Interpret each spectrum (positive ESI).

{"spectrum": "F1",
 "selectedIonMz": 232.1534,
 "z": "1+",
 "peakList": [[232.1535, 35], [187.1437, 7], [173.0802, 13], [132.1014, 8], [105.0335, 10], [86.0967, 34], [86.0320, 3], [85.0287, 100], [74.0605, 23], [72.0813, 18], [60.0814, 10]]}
Fragments are those of a acylcarnitine. Mass fits CAR 4:0, C11H21NO4, as [M+H]+. Retention 1.6 min.

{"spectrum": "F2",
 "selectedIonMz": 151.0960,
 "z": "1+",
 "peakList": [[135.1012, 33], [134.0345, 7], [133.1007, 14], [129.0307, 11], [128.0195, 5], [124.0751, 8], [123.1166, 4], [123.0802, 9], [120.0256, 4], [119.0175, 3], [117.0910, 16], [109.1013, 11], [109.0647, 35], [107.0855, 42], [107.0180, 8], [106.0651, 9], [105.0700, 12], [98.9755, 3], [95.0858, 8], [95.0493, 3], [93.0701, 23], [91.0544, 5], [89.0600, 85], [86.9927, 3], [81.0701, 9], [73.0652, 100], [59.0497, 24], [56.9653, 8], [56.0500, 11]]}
C6H15O4+; most likely C6H14O4 as [M+H]+. No structure assigned. Class: Organooxygen compounds. Estimated probability 0.95. Retention 1.7 min.
Chance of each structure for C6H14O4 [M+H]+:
  Triethylene glycol, OCCOCCOCCO, p=25%
  1-ethoxy-2-(2-hydroperoxyethoxy)ethane, CCOCCOCCOO, p=13%
  something else, p=62%

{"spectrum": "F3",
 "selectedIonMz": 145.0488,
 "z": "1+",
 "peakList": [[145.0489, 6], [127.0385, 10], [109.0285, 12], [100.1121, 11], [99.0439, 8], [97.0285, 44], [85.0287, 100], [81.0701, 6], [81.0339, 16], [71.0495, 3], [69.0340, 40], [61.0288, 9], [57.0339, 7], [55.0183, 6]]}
Composition C6H9O4+; not identified further. Possibly formed in the source. Estimated probability 1.00. Retention 1.8 min.

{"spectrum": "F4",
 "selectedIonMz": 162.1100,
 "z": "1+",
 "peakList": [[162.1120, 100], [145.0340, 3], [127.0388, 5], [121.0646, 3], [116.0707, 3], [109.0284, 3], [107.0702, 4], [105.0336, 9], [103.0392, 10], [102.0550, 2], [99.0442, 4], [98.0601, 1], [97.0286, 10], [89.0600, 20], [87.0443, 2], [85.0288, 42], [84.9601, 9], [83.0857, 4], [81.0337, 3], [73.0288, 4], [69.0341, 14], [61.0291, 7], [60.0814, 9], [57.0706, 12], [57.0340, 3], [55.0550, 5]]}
Composition C7H16NO3+; not identified further. Estimated probability 0.92. Retention 1.9 min.

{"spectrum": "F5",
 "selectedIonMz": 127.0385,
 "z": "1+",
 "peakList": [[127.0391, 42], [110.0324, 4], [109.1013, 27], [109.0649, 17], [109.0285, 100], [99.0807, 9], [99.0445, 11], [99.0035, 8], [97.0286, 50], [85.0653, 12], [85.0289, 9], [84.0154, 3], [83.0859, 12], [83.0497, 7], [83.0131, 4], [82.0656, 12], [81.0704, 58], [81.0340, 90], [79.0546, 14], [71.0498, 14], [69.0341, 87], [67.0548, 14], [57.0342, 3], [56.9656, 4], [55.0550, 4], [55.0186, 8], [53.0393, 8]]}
Composition C6H7O3+; not identified further. Possibly formed in the source. Estimated probability 0.99. Retention 1.9 min.

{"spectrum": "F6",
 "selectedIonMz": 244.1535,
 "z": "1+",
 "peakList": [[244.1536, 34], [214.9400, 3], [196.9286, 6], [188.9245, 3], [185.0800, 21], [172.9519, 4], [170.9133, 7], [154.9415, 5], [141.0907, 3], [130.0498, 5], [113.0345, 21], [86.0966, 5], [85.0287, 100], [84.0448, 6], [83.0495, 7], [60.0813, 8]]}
[M+H]+ of CAR 5:1, C12H21NO4 (rule-based lipid annotation). Double-bond position and branching are not determined. Retention 2.0 min.

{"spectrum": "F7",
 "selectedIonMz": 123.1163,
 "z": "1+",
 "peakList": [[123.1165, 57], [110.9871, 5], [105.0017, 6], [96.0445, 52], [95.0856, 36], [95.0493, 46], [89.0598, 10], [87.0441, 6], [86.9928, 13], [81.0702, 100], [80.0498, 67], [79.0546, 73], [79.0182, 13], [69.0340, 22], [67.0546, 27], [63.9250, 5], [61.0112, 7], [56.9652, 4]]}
Composition C9H15+; not identified further. Possibly formed in the source. Estimated probability 0.91. Retention 2.1 min.

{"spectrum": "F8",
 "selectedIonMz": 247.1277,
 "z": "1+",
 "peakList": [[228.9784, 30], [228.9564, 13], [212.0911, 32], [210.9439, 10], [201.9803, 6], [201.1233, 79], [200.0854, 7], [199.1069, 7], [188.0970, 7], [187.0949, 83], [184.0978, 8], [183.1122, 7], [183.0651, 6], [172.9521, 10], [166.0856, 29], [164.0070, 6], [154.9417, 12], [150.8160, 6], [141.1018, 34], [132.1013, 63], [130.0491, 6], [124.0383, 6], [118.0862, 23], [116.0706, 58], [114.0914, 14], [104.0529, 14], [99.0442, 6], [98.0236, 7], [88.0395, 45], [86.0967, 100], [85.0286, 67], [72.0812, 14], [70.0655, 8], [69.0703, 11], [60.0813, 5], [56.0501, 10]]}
C10H19N2O5+; most likely C10H18N2O5 as [M+H]+. No structure assigned. Class: Carboxylic acids and derivatives. Estimated probability 0.95. Retention 2.1 min.

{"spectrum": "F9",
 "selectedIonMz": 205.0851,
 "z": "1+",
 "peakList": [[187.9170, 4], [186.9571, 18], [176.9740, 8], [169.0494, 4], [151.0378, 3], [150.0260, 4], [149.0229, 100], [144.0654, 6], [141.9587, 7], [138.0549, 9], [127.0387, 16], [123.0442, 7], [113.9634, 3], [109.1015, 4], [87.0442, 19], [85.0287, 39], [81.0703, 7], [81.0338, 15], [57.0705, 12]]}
Assigned ions: 149.0229 C8H5O3+, 127.0387 C6H7O3+, 87.0442 C4H7O2+, 85.0287 C4H5O2+, 81.0338 C5H5O+, 57.0705 C4H9+. Composition C12H13O3+; not identified further. Estimated probability 0.98. Retention 2.1 min.
Chance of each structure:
  Monobutyl phthalate, CCCCOC(=O)c1ccccc1C(=O)O as [M+H-H2O]+, p=24%
  7-methoxy-2-prop-2-enyl-1-benzofuran-3-one, C=CCC1Oc2c(OC)cccc2C1=O as [M+H]+, p=7%
  something else, p=69%

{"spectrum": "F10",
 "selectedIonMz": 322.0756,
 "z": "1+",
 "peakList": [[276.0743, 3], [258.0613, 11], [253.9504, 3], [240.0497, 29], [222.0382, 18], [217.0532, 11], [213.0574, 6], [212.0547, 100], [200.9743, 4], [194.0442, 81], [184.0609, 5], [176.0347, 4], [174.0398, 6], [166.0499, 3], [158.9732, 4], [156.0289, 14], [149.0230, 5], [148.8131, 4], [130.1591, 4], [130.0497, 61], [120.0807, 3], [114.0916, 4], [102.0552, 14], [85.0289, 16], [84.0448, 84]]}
C11H16NO10+; most likely C11H15NO10 as [M+H]+. No structure assigned. Class: Carboxylic acids and derivatives. Estimated probability 0.98. Retention 2.1 min.
Chance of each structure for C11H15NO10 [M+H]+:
  O=C(O)CCC(NC(=O)CC(O)(CC(=O)O)C(=O)O)C(=O)O, p=30%
  O=C(O)CCC(NC(=O)C(O)(CC(=O)O)CC(=O)O)C(=O)O, p=23%
  NC(CCC(=O)O)C(=O)OC(CC(=O)O)(CC(=O)O)C(=O)O, p=5%
  something else, p=42%

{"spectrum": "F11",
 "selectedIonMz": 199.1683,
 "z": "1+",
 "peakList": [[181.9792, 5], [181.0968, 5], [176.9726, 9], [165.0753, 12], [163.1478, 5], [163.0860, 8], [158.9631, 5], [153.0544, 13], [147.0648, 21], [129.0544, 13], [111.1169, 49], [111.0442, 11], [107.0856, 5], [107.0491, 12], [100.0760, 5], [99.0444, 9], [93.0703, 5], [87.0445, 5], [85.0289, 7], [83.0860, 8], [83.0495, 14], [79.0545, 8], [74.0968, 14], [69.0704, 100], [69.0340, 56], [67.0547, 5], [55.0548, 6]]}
Composition C12H23O2+; not identified further. Estimated probability 0.91. Retention 2.1 min.

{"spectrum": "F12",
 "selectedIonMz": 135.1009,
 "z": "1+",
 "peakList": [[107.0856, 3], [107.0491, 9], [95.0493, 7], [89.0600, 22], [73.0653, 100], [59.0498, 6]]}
Composition C6H15O3+; not identified further. Class: Organooxygen compounds. Estimated probability 1.00. Retention 2.1 min.

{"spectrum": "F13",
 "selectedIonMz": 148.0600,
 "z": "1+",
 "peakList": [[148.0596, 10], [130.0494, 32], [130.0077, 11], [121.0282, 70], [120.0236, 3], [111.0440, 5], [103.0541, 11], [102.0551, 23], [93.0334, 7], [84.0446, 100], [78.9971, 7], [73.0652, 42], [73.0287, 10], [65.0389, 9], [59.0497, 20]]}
glutamic acid, NC(CCC(=O)O)C(=O)O; C5H9NO4, [M+H]+. No standard was run. Class: Carboxylic acids and derivatives. Estimated probability 0.90. Retention 2.1 min.
Chance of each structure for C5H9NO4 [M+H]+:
  glutamic acid, NC(CCC(=O)O)C(=O)O, p=90%
  something else, p=10%

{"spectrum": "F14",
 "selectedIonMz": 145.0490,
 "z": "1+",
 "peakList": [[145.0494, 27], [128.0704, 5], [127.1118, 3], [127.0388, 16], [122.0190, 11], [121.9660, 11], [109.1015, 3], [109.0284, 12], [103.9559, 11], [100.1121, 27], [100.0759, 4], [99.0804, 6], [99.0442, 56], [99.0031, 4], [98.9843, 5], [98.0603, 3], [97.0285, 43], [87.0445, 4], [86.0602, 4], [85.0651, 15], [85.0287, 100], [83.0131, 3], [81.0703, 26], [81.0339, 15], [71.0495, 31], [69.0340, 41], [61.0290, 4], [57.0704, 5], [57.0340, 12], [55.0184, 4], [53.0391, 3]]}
Composition C6H9O4+; not identified further. Possibly formed in the source. Estimated probability 1.00. Retention 2.2 min.

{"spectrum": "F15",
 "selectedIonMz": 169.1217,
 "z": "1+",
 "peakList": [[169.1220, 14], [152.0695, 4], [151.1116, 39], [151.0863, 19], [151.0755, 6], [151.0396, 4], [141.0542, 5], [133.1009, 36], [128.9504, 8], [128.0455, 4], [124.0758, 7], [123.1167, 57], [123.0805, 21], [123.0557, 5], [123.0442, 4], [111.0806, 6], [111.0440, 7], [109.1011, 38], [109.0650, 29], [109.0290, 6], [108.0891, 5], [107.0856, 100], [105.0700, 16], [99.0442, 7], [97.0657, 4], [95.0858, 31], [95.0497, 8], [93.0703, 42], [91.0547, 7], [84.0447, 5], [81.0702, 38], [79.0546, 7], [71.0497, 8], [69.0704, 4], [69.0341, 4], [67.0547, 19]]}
Fragments: 151.1116 C10H15O+, 123.1167 C9H15+, 109.1011 C8H13+, 107.0856 C8H11+, 93.0703 C7H9+, 81.0702 C6H9+. C10H17O2+; most likely C10H16O2 as [M+H]+. No structure assigned. Estimated probability 0.95. Retention 2.2 min.

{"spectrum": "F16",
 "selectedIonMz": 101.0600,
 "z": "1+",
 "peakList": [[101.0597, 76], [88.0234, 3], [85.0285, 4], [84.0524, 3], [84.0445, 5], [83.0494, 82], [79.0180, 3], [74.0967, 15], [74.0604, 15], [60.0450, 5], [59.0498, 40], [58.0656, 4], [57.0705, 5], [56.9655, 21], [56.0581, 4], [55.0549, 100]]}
Peaks explained: 83.0494 C5H7O+, 59.0498 C3H7O+, 57.0705 C4H9+, 55.0549 C4H7+. C5H9O2+; most likely C5H8O2 as [M+H]+. No structure assigned. Estimated probability 0.99. Retention 2.2 min.
Chance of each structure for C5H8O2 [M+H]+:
  Acetylacetone, CC(=O)CC(C)=O, p=35%
  4-Oxopentanal, CC(=O)CCC=O, p=10%
  Glutaraldehyde, O=CCCCC=O, p=9%
  something else, p=46%

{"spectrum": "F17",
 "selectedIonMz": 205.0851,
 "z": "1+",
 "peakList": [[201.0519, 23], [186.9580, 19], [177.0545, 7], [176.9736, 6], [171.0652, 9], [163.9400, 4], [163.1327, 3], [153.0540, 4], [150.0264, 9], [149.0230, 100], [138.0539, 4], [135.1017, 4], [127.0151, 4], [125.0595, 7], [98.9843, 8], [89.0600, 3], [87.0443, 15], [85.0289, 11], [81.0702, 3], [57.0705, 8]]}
Composition C12H13O3+; not identified further. Estimated probability 1.00. Retention 2.4 min.
Chance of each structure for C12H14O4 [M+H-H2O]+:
  Monobutyl phthalate, CCCCOC(=O)c1ccccc1C(=O)O, p=32%
  Diethyl phthalate, CCOC(=O)c1ccccc1C(=O)OCC, p=6%
  something else, p=62%

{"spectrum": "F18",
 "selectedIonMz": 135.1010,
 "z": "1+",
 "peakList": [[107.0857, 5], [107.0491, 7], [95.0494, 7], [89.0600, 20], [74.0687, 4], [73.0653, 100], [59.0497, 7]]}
Composition C6H15O3+; not identified further. Class: Organooxygen compounds. Estimated probability 1.00. Retention 2.5 min.

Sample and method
The study covers: Bacteria, Fungi
Mass spectrometer: Q Exactive Plus
Material: building material coupon swab
Setting: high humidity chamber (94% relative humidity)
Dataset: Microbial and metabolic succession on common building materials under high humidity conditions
Keywords: metabolomics, built environment
Repository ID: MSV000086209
